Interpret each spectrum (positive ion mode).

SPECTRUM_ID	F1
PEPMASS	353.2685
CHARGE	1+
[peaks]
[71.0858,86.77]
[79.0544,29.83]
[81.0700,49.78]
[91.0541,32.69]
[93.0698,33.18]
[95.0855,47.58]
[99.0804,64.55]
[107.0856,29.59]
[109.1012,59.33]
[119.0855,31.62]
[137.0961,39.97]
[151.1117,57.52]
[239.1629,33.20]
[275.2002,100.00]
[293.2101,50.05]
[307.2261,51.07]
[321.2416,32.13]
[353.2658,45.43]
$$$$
Best ion formula, uncertain: C21H37O4+. Observed at 12.4 min.
Peaks: 71.0858 = C5H11+ | 79.0544 = C6H7+ | 81.0700 = C6H9+ | 91.0541 = C7H7+ | 93.0698 = C7H9+ | 95.0855 = C7H11+ | 99.0804 = C6H11O+ | 107.0856 = C8H11+ | 109.1012 = C8H13+ | 119.0855 = C9H11+ | 137.0961 = C9H13O+ | 151.1117 = C10H15O+ | 275.2002 = C18H27O2+ | 293.2101 = C18H29O3+ | 307.2261 = C19H31O3+ | 321.2416 = C20H33O3+ | 353.2658 = C21H37O4+ precursor

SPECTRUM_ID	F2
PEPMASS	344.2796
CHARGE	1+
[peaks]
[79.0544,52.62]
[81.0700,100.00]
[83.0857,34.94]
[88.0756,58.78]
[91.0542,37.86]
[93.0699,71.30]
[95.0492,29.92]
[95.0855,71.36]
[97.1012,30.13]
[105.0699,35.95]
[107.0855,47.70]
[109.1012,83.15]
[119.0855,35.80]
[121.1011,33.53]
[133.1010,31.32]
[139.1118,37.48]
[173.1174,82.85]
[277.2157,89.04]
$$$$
Ion formula C19H38NO4+; adduct and structure open. Class: Fatty Acyls. Observed at 12.5 min.
Peaks: 79.0544 = C6H7+ | 81.0700 = C6H9+ | 83.0857 = C6H11+ | 91.0542 = C7H7+ | 93.0699 = C7H9+ | 95.0492 = C6H7O+ | 95.0855 = C7H11+ | 97.1012 = C7H13+ | 105.0699 = C8H9+ | 107.0855 = C8H11+ | 109.1012 = C8H13+ | 119.0855 = C9H11+ | 121.1011 = C9H13+ | 133.1010 = C10H13+ | 139.1118 = C9H15O+ | 173.1174 = C9H17O3+ | 277.2157 = C18H29O2+

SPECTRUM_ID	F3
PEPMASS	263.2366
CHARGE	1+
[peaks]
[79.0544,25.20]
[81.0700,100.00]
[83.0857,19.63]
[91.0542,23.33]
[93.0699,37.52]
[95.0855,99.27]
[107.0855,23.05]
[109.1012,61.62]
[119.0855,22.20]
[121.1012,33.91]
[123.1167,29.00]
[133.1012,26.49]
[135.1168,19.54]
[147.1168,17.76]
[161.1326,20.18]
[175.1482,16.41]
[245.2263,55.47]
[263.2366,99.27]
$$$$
Ion formula C18H31O+; adduct and structure open. Class: Fatty Acyls. Observed at 12.5 min.
Peaks: 79.0544 = C6H7+ | 81.0700 = C6H9+ | 83.0857 = C6H11+ | 91.0542 = C7H7+ | 93.0699 = C7H9+ | 95.0855 = C7H11+ | 107.0855 = C8H11+ | 109.1012 = C8H13+ | 119.0855 = C9H11+ | 121.1012 = C9H13+ | 123.1167 = C9H15+ | 133.1012 = C10H13+ | 135.1168 = C10H15+ | 147.1168 = C11H15+ | 161.1326 = C12H17+ | 175.1482 = C13H19+ | 245.2263 = C18H29+ | 263.2366 = C18H31O+ precursor

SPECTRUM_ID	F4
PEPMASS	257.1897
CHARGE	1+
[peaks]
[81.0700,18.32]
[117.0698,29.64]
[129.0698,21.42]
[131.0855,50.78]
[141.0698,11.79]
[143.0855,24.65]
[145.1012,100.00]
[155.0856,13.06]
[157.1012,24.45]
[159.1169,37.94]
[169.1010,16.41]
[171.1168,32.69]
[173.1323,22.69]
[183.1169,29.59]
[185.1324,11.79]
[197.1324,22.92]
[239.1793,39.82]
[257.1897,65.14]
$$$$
Ion formula C18H25O+; adduct and structure open. Observed at 12.5 min.
Peaks: 81.0700 = C6H9+ | 117.0698 = C9H9+ | 129.0698 = C10H9+ | 131.0855 = C10H11+ | 141.0698 = C11H9+ | 143.0855 = C11H11+ | 145.1012 = C11H13+ | 155.0856 = C12H11+ | 157.1012 = C12H13+ | 159.1169 = C12H15+ | 169.1010 = C13H13+ | 171.1168 = C13H15+ | 173.1323 = C13H17+ | 183.1169 = C14H15+ | 185.1324 = C14H17+ | 197.1324 = C15H17+ | 239.1793 = C18H23+ | 257.1897 = C18H25O+ precursor

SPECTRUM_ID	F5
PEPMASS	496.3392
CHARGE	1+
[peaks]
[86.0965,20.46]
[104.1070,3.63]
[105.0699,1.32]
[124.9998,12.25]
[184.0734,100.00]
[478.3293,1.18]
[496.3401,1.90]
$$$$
[M+H]+ of LPC 16:0, C24H50NO7P (rule-based lipid annotation). Observed at 12.5 min.
Peaks: 86.0965 = C5H12N+ | 124.9998 = C2H6O4P+ | 184.0734 = C5H15NO4P+ | 496.3401 = C24H51NO7P+ precursor

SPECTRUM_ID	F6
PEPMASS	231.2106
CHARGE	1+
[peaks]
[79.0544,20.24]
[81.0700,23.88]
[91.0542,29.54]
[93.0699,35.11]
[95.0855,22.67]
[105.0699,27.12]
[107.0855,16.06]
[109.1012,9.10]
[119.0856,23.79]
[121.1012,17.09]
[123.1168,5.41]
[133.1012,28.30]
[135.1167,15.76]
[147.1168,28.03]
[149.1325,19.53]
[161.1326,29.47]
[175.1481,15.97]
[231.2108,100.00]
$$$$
Ion formula C17H27+; adduct and structure open. Observed at 12.6 min.
Peaks: 79.0544 = C6H7+ | 81.0700 = C6H9+ | 91.0542 = C7H7+ | 93.0699 = C7H9+ | 95.0855 = C7H11+ | 105.0699 = C8H9+ | 107.0855 = C8H11+ | 109.1012 = C8H13+ | 119.0856 = C9H11+ | 121.1012 = C9H13+ | 123.1168 = C9H15+ | 133.1012 = C10H13+ | 135.1167 = C10H15+ | 147.1168 = C11H15+ | 149.1325 = C11H17+ | 161.1326 = C12H17+ | 175.1481 = C13H19+ | 231.2108 = C17H27+ precursor

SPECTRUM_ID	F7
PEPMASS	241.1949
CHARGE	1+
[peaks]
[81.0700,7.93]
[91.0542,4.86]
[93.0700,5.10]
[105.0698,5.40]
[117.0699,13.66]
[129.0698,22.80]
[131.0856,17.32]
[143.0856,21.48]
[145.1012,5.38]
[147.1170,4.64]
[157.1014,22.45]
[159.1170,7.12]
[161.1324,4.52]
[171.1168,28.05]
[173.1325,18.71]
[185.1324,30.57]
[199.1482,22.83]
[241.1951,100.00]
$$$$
Ion formula C18H25+; adduct and structure open. Observed at 12.6 min.
Peaks: 81.0700 = C6H9+ | 91.0542 = C7H7+ | 93.0700 = C7H9+ | 105.0698 = C8H9+ | 117.0699 = C9H9+ | 129.0698 = C10H9+ | 131.0856 = C10H11+ | 143.0856 = C11H11+ | 145.1012 = C11H13+ | 147.1170 = C11H15+ | 157.1014 = C12H13+ | 159.1170 = C12H15+ | 161.1324 = C12H17+ | 171.1168 = C13H15+ | 173.1325 = C13H17+ | 185.1324 = C14H17+ | 199.1482 = C15H19+ | 241.1951 = C18H25+ precursor

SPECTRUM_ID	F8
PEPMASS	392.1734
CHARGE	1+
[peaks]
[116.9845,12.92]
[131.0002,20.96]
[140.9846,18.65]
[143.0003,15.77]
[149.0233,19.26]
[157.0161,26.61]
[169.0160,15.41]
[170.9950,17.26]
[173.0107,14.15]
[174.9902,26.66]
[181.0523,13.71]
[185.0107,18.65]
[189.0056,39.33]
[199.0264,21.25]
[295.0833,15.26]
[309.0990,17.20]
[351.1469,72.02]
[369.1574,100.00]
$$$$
No annotation. Observed at 12.6 min.

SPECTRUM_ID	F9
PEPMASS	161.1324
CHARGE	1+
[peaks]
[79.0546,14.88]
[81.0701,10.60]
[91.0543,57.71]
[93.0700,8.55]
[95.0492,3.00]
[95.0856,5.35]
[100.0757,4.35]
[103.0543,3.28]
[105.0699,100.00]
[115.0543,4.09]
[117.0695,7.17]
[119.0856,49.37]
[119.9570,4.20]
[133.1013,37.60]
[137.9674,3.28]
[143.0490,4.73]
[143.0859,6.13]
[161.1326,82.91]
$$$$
Ion formula C12H17+; adduct and structure open. Observed at 12.6 min.
Peaks: 79.0546 = C6H7+ | 81.0701 = C6H9+ | 91.0543 = C7H7+ | 93.0700 = C7H9+ | 95.0856 = C7H11+ | 105.0699 = C8H9+ | 117.0695 = C9H9+ | 119.0856 = C9H11+ | 133.1013 = C10H13+ | 161.1326 = C12H17+ precursor

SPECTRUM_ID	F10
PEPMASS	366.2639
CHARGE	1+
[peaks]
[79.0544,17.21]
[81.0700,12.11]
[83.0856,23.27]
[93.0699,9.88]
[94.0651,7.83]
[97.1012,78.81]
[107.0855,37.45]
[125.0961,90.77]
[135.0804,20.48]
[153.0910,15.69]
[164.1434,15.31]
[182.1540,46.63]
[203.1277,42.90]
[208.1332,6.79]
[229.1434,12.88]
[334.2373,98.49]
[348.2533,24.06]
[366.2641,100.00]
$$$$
Ion formula C21H36NO4+; adduct and structure open. Observed at 12.7 min.
Peaks: 79.0544 = C6H7+ | 81.0700 = C6H9+ | 83.0856 = C6H11+ | 93.0699 = C7H9+ | 94.0651 = C6H8N+ | 97.1012 = C7H13+ | 107.0855 = C8H11+ | 125.0961 = C8H13O+ | 135.0804 = C9H11O+ | 153.0910 = C9H13O2+ | 164.1434 = C11H18N+ | 182.1540 = C11H20NO+ | 203.1277 = C10H19O4+ | 208.1332 = C12H18NO2+ | 229.1434 = C12H21O4+ | 334.2373 = C20H32NO3+ | 348.2533 = C21H34NO3+ | 366.2641 = C21H36NO4+ precursor

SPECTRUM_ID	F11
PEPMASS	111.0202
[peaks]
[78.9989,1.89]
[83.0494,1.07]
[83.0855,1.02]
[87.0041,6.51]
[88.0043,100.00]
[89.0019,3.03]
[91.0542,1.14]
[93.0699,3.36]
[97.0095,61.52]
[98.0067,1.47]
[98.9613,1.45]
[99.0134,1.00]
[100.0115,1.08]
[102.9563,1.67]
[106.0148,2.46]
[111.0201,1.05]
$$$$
No annotation. Observed at 12.7 min.

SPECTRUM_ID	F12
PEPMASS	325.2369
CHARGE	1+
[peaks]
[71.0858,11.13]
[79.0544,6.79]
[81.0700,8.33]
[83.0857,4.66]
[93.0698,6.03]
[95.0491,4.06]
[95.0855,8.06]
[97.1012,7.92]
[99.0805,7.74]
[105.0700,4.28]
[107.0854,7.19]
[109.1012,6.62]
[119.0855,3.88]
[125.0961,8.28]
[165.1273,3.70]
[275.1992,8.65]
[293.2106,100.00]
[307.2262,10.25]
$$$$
Likely formula C19H32O4 ([M+H]+, ion C19H33O4+). Class: Fatty Acyls. Observed at 12.7 min.
Peaks: 71.0858 = C5H11+ | 79.0544 = C6H7+ | 81.0700 = C6H9+ | 83.0857 = C6H11+ | 93.0698 = C7H9+ | 95.0491 = C6H7O+ | 95.0855 = C7H11+ | 97.1012 = C7H13+ | 99.0805 = C6H11O+ | 105.0700 = C8H9+ | 107.0854 = C8H11+ | 109.1012 = C8H13+ | 125.0961 = C8H13O+ | 293.2106 = C18H29O3+ | 307.2262 = C19H31O3+

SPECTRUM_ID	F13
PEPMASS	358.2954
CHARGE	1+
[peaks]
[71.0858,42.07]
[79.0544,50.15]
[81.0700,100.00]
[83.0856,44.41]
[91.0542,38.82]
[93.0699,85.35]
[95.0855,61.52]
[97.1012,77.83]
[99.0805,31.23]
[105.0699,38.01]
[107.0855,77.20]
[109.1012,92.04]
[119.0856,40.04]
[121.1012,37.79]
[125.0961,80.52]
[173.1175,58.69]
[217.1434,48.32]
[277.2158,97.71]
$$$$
Best ion formula, uncertain: C20H40NO4+. Observed at 12.7 min.
Peaks: 71.0858 = C5H11+ | 79.0544 = C6H7+ | 81.0700 = C6H9+ | 83.0856 = C6H11+ | 91.0542 = C7H7+ | 93.0699 = C7H9+ | 95.0855 = C7H11+ | 97.1012 = C7H13+ | 99.0805 = C6H11O+ | 105.0699 = C8H9+ | 107.0855 = C8H11+ | 109.1012 = C8H13+ | 119.0856 = C9H11+ | 121.1012 = C9H13+ | 125.0961 = C8H13O+ | 173.1175 = C9H17O3+ | 217.1434 = C11H21O4+ | 277.2158 = C18H29O2+

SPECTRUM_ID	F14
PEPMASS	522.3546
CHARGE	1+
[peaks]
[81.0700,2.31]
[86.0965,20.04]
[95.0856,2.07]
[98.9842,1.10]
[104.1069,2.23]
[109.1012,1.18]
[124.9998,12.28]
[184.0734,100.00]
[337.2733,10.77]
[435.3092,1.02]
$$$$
Level 3: LPC 18:1 | C26H52NO7P | [M+H]+. Double-bond position and branching are not determined. Observed at 12.8 min.
Peaks: 86.0965 = C5H12N+ | 124.9998 = C2H6O4P+ | 184.0734 = C5H15NO4P+ | 337.2733 = C21H37O3+

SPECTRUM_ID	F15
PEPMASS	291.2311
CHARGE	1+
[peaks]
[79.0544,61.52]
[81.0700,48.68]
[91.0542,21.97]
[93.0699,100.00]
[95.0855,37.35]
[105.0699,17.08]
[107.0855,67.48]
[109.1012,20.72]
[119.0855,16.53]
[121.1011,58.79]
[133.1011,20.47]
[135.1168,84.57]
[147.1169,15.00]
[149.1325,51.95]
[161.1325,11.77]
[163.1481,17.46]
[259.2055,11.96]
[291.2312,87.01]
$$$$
Ion formula C19H31O2+; adduct and structure open. Class: Fatty Acyls. Observed at 12.8 min.
Peaks: 79.0544 = C6H7+ | 81.0700 = C6H9+ | 91.0542 = C7H7+ | 93.0699 = C7H9+ | 95.0855 = C7H11+ | 105.0699 = C8H9+ | 107.0855 = C8H11+ | 109.1012 = C8H13+ | 119.0855 = C9H11+ | 121.1011 = C9H13+ | 133.1011 = C10H13+ | 135.1168 = C10H15+ | 147.1169 = C11H15+ | 149.1325 = C11H17+ | 161.1325 = C12H17+ | 163.1481 = C12H19+ | 259.2055 = C18H27O+ | 291.2312 = C19H31O2+ precursor

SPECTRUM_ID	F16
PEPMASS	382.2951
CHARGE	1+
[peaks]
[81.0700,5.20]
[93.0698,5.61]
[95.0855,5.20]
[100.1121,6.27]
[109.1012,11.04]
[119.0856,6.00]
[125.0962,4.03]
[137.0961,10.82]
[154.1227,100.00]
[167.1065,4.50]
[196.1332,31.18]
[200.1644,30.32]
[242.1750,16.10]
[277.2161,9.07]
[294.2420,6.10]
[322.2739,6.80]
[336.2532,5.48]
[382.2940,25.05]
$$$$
Ion formula C22H40NO4+; adduct and structure open. Observed at 12.8 min.
Peaks: 81.0700 = C6H9+ | 93.0698 = C7H9+ | 95.0855 = C7H11+ | 100.1121 = C6H14N+ | 109.1012 = C8H13+ | 119.0856 = C9H11+ | 125.0962 = C8H13O+ | 137.0961 = C9H13O+ | 154.1227 = C9H16NO+ | 167.1065 = C10H15O2+ | 196.1332 = C11H18NO2+ | 200.1644 = C11H22NO2+ | 242.1750 = C13H24NO3+ | 277.2161 = C18H29O2+ | 294.2420 = C18H32NO2+ | 322.2739 = C20H36NO2+ | 336.2532 = C20H34NO3+ | 382.2940 = C22H40NO4+ precursor

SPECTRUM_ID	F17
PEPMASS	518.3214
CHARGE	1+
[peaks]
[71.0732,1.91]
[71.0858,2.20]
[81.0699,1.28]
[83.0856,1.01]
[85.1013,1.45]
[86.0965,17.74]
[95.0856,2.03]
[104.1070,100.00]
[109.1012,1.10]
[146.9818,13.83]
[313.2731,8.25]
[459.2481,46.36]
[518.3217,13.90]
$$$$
Lipid LPC 16:0 (C24H50NO7P, [M+Na]+), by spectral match. The spectrum gives chain length, not branching or attachment site. Belongs to lysophosphatidylcholine. Observed at 12.9 min.
Peaks: 81.0699 = C6H9+ | 83.0856 = C6H11+ | 85.1013 = C6H13+ | 86.0965 = C5H12N+ | 95.0856 = C7H11+ | 104.1070 = C5H14NO+ | 109.1012 = C8H13+ | 146.9818 = C2H5NaO4P+ | 313.2731 = C19H37O3+ | 459.2481 = C21H41NaO7P+ | 518.3217 = C24H50NNaO7P+ precursor

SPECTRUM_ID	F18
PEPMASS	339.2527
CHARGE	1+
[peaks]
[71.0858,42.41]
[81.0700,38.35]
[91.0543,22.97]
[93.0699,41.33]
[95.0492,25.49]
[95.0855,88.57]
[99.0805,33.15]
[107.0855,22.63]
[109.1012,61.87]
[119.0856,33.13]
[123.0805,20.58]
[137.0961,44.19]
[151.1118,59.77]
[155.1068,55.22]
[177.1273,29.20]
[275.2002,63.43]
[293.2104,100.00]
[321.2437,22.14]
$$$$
Likely formula C20H34O4 ([M+H]+, ion C20H35O4+). Class: Fatty Acyls. Observed at 12.9 min.
Peaks: 71.0858 = C5H11+ | 81.0700 = C6H9+ | 91.0543 = C7H7+ | 93.0699 = C7H9+ | 95.0492 = C6H7O+ | 95.0855 = C7H11+ | 99.0805 = C6H11O+ | 107.0855 = C8H11+ | 109.1012 = C8H13+ | 119.0856 = C9H11+ | 123.0805 = C8H11O+ | 137.0961 = C9H13O+ | 151.1118 = C10H15O+ | 155.1068 = C9H15O2+ | 177.1273 = C12H17O+ | 275.2002 = C18H27O2+ | 293.2104 = C18H29O3+ | 321.2437 = C20H33O3+

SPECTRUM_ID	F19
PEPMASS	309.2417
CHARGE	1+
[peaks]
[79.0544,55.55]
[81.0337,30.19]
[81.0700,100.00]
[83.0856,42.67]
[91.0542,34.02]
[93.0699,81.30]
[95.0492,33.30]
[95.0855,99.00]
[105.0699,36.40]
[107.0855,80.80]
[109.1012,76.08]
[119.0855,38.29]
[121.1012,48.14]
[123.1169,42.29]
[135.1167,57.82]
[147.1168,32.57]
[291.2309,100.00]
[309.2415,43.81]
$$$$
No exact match. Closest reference: FA 18:2;O ([M+H]+ 297.2424), shifted by +12.0000 (+C). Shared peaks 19, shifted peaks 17. Likely C19H32O3, observed as [M+H]+. The scaffold is a hypothesis. Observed at 12.9 min.
Peaks: 79.0544 = C6H7+ | 81.0337 = C5H5O+ | 81.0700 = C6H9+ | 83.0856 = C6H11+ | 91.0542 = C7H7+ | 93.0699 = C7H9+ | 95.0492 = C6H7O+ | 95.0855 = C7H11+ | 105.0699 = C8H9+ | 107.0855 = C8H11+ | 109.1012 = C8H13+ | 119.0855 = C9H11+ | 121.1012 = C9H13+ | 123.1169 = C9H15+ | 135.1167 = C10H15+ | 147.1168 = C11H15+ | 291.2309 = C19H31O2+ | 309.2415 = C19H33O3+ precursor

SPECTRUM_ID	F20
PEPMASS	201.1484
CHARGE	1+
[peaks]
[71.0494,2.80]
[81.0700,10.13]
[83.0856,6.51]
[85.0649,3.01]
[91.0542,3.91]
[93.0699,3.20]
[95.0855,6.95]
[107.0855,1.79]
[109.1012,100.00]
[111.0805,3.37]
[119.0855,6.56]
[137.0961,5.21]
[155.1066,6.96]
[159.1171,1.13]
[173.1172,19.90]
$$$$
Ion formula C11H21O3+; adduct and structure open. Class: Fatty Acyls. Observed at 12.9 min.
Peaks: 81.0700 = C6H9+ | 83.0856 = C6H11+ | 95.0855 = C7H11+ | 109.1012 = C8H13+ | 119.0855 = C9H11+ | 137.0961 = C9H13O+ | 155.1066 = C9H15O2+ | 173.1172 = C9H17O3+

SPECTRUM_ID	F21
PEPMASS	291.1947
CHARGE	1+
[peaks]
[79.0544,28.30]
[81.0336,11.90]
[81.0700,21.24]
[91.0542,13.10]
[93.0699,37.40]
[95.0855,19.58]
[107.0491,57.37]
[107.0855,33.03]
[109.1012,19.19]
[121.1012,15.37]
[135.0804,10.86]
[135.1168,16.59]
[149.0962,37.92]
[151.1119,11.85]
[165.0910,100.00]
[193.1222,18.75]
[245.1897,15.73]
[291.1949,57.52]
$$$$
Ion formula C18H27O3+; adduct and structure open. Observed at 12.9 min.
Peaks: 79.0544 = C6H7+ | 81.0336 = C5H5O+ | 81.0700 = C6H9+ | 91.0542 = C7H7+ | 93.0699 = C7H9+ | 95.0855 = C7H11+ | 107.0491 = C7H7O+ | 107.0855 = C8H11+ | 109.1012 = C8H13+ | 121.1012 = C9H13+ | 135.0804 = C9H11O+ | 135.1168 = C10H15+ | 149.0962 = C10H13O+ | 151.1119 = C10H15O+ | 165.0910 = C10H13O2+ | 193.1222 = C12H17O2+ | 245.1897 = C17H25O+ | 291.1949 = C18H27O3+ precursor

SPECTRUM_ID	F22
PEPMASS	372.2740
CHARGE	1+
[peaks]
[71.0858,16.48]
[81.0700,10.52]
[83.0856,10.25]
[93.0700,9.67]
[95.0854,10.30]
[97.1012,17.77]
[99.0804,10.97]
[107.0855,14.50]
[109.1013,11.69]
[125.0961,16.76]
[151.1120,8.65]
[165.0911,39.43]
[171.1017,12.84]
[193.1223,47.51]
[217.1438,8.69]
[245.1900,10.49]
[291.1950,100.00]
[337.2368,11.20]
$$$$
Likely formula C20H34O5 ([M+NH4]+, ion C20H38NO5+). Observed at 12.9 min.
Peaks: 71.0858 = C5H11+ | 81.0700 = C6H9+ | 83.0856 = C6H11+ | 93.0700 = C7H9+ | 95.0854 = C7H11+ | 97.1012 = C7H13+ | 99.0804 = C6H11O+ | 107.0855 = C8H11+ | 109.1013 = C8H13+ | 125.0961 = C8H13O+ | 151.1120 = C10H15O+ | 165.0911 = C10H13O2+ | 171.1017 = C9H15O3+ | 193.1223 = C12H17O2+ | 217.1438 = C11H21O4+ | 245.1900 = C17H25O+ | 291.1950 = C18H27O3+ | 337.2368 = C20H33O4+

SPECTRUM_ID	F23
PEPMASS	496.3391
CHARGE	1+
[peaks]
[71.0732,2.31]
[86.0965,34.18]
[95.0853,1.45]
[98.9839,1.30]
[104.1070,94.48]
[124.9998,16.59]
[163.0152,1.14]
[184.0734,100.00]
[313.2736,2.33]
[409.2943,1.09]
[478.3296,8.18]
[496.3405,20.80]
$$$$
Level 3: LPC 16:0 | C24H50NO7P | [M+H]+. Observed at 12.9 min.
Peaks: 86.0965 = C5H12N+ | 104.1070 = C5H14NO+ | 124.9998 = C2H6O4P+ | 184.0734 = C5H15NO4P+ | 478.3296 = C24H49NO6P+ | 496.3405 = C24H51NO7P+ precursor

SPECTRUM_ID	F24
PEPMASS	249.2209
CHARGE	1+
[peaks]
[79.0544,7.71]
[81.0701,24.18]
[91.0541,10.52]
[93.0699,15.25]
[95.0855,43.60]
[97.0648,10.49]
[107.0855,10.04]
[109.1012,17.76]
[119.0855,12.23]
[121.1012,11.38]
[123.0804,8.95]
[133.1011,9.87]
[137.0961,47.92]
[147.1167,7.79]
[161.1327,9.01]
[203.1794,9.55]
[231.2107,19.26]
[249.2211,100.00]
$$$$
Level 3: related to the [M+H]+ ion of b-Caryophyllene oxide, C=C1CCC2OC2(C)CCC2C1CC2(C)C, with +C2H4 (+28.0313 Da). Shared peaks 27, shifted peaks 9. Ion C17H29O+, neutral C17H28O. Treat the relationship as a lead only. Observed at 13.0 min.
Peaks: 79.0544 = C6H7+ | 81.0701 = C6H9+ | 91.0541 = C7H7+ | 93.0699 = C7H9+ | 95.0855 = C7H11+ | 97.0648 = C6H9O+ | 107.0855 = C8H11+ | 109.1012 = C8H13+ | 119.0855 = C9H11+ | 121.1012 = C9H13+ | 123.0804 = C8H11O+ | 133.1011 = C10H13+ | 137.0961 = C9H13O+ | 147.1167 = C11H15+ | 161.1327 = C12H17+ | 203.1794 = C15H23+ | 231.2107 = C17H27+ | 249.2211 = C17H29O+ precursor

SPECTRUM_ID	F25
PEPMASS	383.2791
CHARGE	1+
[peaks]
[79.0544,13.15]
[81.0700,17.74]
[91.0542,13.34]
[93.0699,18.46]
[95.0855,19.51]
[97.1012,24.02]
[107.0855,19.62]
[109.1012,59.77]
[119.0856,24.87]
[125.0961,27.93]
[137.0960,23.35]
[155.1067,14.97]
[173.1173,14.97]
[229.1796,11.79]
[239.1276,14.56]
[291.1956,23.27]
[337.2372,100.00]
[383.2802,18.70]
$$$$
Best ion formula, uncertain: C22H39O5+. Observed at 13.0 min.
Peaks: 79.0544 = C6H7+ | 81.0700 = C6H9+ | 91.0542 = C7H7+ | 93.0699 = C7H9+ | 95.0855 = C7H11+ | 97.1012 = C7H13+ | 107.0855 = C8H11+ | 109.1012 = C8H13+ | 119.0856 = C9H11+ | 125.0961 = C8H13O+ | 137.0960 = C9H13O+ | 155.1067 = C9H15O2+ | 173.1173 = C9H17O3+ | 229.1796 = C13H25O3+ | 239.1276 = C13H19O4+ | 337.2372 = C20H33O4+ | 383.2802 = C22H39O5+ precursor

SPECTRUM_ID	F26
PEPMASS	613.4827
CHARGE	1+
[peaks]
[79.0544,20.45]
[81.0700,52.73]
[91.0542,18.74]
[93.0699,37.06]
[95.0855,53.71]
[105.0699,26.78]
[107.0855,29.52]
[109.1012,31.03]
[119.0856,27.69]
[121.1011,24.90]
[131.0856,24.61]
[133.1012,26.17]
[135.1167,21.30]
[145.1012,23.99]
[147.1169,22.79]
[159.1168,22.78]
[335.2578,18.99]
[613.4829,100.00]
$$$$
Likely formula C39H64O5 ([M+H]+, ion C39H65O5+). Class: Glycerolipids. Observed at 13.0 min.
Peaks: 79.0544 = C6H7+ | 81.0700 = C6H9+ | 91.0542 = C7H7+ | 93.0699 = C7H9+ | 95.0855 = C7H11+ | 105.0699 = C8H9+ | 107.0855 = C8H11+ | 109.1012 = C8H13+ | 119.0856 = C9H11+ | 121.1011 = C9H13+ | 131.0856 = C10H11+ | 133.1012 = C10H13+ | 135.1167 = C10H15+ | 145.1012 = C11H13+ | 147.1169 = C11H15+ | 159.1168 = C12H15+ | 335.2578 = C21H35O3+ | 613.4829 = C39H65O5+ precursor

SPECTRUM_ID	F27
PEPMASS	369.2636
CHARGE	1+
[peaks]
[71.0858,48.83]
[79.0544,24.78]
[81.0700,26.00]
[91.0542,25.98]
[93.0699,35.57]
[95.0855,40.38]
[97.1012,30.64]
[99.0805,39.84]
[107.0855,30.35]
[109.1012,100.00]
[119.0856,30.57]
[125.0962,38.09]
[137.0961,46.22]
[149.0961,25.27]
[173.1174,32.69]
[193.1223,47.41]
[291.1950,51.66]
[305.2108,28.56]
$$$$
Ion formula C21H37O5+; adduct and structure open. Observed at 13.1 min.
Peaks: 71.0858 = C5H11+ | 79.0544 = C6H7+ | 81.0700 = C6H9+ | 91.0542 = C7H7+ | 93.0699 = C7H9+ | 95.0855 = C7H11+ | 97.1012 = C7H13+ | 99.0805 = C6H11O+ | 107.0855 = C8H11+ | 109.1012 = C8H13+ | 119.0856 = C9H11+ | 125.0962 = C8H13O+ | 137.0961 = C9H13O+ | 149.0961 = C10H13O+ | 173.1174 = C9H17O3+ | 193.1223 = C12H17O2+ | 291.1950 = C18H27O3+ | 305.2108 = C19H29O3+

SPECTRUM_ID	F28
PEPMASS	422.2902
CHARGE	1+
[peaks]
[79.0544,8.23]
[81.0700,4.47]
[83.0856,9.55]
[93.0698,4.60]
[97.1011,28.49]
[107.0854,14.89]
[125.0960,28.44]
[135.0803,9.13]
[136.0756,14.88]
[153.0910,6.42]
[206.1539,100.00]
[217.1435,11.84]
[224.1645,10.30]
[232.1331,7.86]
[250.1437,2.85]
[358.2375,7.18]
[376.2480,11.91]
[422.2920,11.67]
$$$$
Ion formula C24H40NO5+; adduct and structure open. Observed at 13.1 min.
Peaks: 79.0544 = C6H7+ | 81.0700 = C6H9+ | 83.0856 = C6H11+ | 93.0698 = C7H9+ | 97.1011 = C7H13+ | 107.0854 = C8H11+ | 125.0960 = C8H13O+ | 135.0803 = C9H11O+ | 136.0756 = C8H10NO+ | 153.0910 = C9H13O2+ | 206.1539 = C13H20NO+ | 217.1435 = C11H21O4+ | 224.1645 = C13H22NO2+ | 232.1331 = C14H18NO2+ | 358.2375 = C22H32NO3+ | 376.2480 = C22H34NO4+ | 422.2920 = C24H40NO5+ precursor

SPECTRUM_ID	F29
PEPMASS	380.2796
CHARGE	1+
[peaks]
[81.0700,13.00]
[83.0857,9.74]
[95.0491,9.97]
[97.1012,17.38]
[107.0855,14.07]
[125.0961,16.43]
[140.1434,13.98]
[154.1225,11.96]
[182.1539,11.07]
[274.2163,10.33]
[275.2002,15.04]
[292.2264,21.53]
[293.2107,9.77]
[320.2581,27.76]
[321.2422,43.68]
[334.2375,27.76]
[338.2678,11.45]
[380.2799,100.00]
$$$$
Ion formula C22H38NO4+; adduct and structure open. Observed at 13.2 min.
Peaks: 81.0700 = C6H9+ | 83.0857 = C6H11+ | 95.0491 = C6H7O+ | 97.1012 = C7H13+ | 107.0855 = C8H11+ | 125.0961 = C8H13O+ | 140.1434 = C9H18N+ | 154.1225 = C9H16NO+ | 182.1539 = C11H20NO+ | 274.2163 = C18H28NO+ | 275.2002 = C18H27O2+ | 292.2264 = C18H30NO2+ | 293.2107 = C18H29O3+ | 320.2581 = C20H34NO2+ | 321.2422 = C20H33O3+ | 334.2375 = C20H32NO3+ | 338.2678 = C20H36NO3+ | 380.2799 = C22H38NO4+ precursor

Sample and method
Species: Solanum lycopersicum
Acquired on: Q Exactive
This injection: method: Scherzo column, positive ESI, Q Exactive; material: Roots; extract: methanol-water (1:1)
Data set: Tomato Endophyte Positive Mode
MassIVE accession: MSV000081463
